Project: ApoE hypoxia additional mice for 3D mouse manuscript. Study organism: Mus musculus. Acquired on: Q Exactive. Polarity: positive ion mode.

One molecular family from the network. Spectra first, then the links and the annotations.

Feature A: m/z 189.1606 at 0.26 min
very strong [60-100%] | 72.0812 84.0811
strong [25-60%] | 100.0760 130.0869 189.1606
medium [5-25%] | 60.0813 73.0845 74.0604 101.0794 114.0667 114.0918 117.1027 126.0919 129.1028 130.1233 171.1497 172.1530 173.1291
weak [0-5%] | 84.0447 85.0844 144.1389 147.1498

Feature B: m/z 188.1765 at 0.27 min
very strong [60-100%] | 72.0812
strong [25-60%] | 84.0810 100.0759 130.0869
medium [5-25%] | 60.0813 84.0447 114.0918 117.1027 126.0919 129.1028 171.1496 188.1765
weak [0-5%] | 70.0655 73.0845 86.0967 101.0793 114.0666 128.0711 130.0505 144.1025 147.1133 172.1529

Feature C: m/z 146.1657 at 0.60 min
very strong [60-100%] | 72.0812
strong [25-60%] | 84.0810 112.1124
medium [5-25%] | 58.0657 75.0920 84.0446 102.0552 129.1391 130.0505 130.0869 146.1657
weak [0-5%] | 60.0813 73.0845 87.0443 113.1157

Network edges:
A = B +O -HN (0.9841)
B = C +C2H2O (42.0108)

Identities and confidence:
B: C9H21N3O, seen as [M+H]+. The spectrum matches N1-Acetylspermidine, CC(=O)NCCCNCCCCN (MSI level 2).
A: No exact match. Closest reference: N1-Acetylspermidine, CC(=O)NCCCNCCCCN ([M+H]+ 188.1757), shifted by +0.9840 (+O -HN). That gives C9H20N2O2 ([M+H]+). The link is tentative.
C: [M+H]+ of spermidine (C7H19N3); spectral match. NCCCCNCCCN
